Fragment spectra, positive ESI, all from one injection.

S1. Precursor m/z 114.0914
{"ions": [[55.0181,2,"C3H3O+ (loss of C3H9N)"],[59.0494,1,"C3H7O+ (loss of C3H5N)"],[67.0543,2,"C5H7+ (loss of CH5NO)"],[68.0495,7,"C4H6N+ (loss of C2H6O)"],[69.0335,7,"C4H5O+ (loss of C2H7N)"],[69.0699,9,"C5H9+ (loss of CH3NO)"],[70.0652,12,"C4H8N+ (loss of C2H4O)"],[71.0491,2,"C4H7O+ (loss of C2H5N)"],[71.0684,1],[72.9371,2],[73.0648,1,"C4H9O+ (loss of C2H3N)"],[79.0542,5,"C6H7+ (loss of H2O + NH3)"],[82.0287,2],[83.0490,1,"C5H7O+ (loss of CH5N)"],[86.0600,9,"C4H8NO+ (loss of C2H4)"],[87.0440,3],[90.9476,1],[96.0443,2],[96.0807,4,"C6H10N+ (loss of H2O)"],[97.0284,2],[97.0648,3,"C6H9O+ (loss of NH3)"],[114.0912,100,"precursor"]]}
ID: The ion is C6H12NO+. (p = 1.00). Elutes at 0.4 min.

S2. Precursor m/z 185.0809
{"ions": [[70.0660,10],[84.9597,38],[93.0699,9,"C7H9+ (loss of C2H4O4)"],[97.0648,9,"C6H9O+ (loss of C3H4O3)"],[102.9703,12],[107.0855,10,"C8H11+ (loss of CH2O4)"],[113.0346,12],[117.9797,13],[121.0648,9,"C8H9O+ (loss of CH2O2 + H2O)"],[125.0597,59,"C7H9O2+ (loss of C2H4O2)"],[128.9507,17],[132.9670,8],[139.0755,13,"C8H11O2+ (loss of CH2O2)"],[140.0703,13],[143.9966,14],[146.9612,16],[153.0545,100,"C8H9O3+ (loss of CH4O)"],[154.0625,26,"C8H10O3+•"],[161.9694,8],[167.0697,8,"C9H11O3+ (loss of H2O)"],[167.1063,8],[185.0798,55,"precursor"]]}
ID: The ion is C9H13O4+. (p = 1.00). Elutes at 0.4 min.
Structure candidates for C9H12O4 [M+H]+, most likely first: 3,4,5-Trimethoxyphenol, COc1cc(O)cc(OC)c1OC, p=0.04 | methyl 2-hydroxy-6-methyl-4-oxocyclohex-2-ene-1-carboxylate, COC(=O)C1C(O)=CC(=O)CC1C, p=0.04 | methyl 3-methoxy-6-oxocyclohexene-1-carboxylate, COC(=O)C1=CC(OC)CCC1=O, p=0.04 | other, p=0.88

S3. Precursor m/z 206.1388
{"ions": [[58.0653,9,"C3H8N+ (loss of C6H12O4)"],[69.0698,5,"C5H9+ (loss of C4H11NO4)"],[74.0236,7,"C2H4NO2+ (loss of C7H16O2)"],[76.0757,100,"C3H10NO+ (loss of C6H10O3)"],[85.0647,5,"C5H9O+ (loss of C4H11NO3)"],[95.0491,7,"C6H7O+ (loss of C3H13NO3)"],[95.0603,9],[99.0438,5],[100.0756,6],[102.0549,28,"C4H8NO2+ (loss of C5H12O2)"],[103.0754,6,"C5H11O2+ (loss of C4H9NO2)"],[106.0863,7],[120.0807,9],[130.0861,5],[146.0453,5],[149.0960,7],[160.0605,5],[162.1024,16],[170.1175,18,"C9H16NO2+ (loss of 2 H2O)"],[171.0651,7],[188.1280,38,"C9H18NO3+ (loss of H2O)"],[206.1382,88,"precursor"]]}
ID: Formula C9H19NO4, ion [M+H]+. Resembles Dexpanthenol (C(C)(C)(CO)C(O)C(=O)NCCCO) but not peak for peak; possibly an isomer. Belongs to Fatty Acyls. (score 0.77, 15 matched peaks). Elutes at 0.4 min.

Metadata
Source given for the study: built environment
Instrument: Q Exactive
Study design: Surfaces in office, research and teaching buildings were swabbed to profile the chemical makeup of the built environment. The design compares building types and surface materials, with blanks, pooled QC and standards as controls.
Surface location: building_door_handle
Method: C18 positive ESI Q Exactive Plus
Material: metal surface swab
Extract: 50% ethanol
Setting: research building
Title: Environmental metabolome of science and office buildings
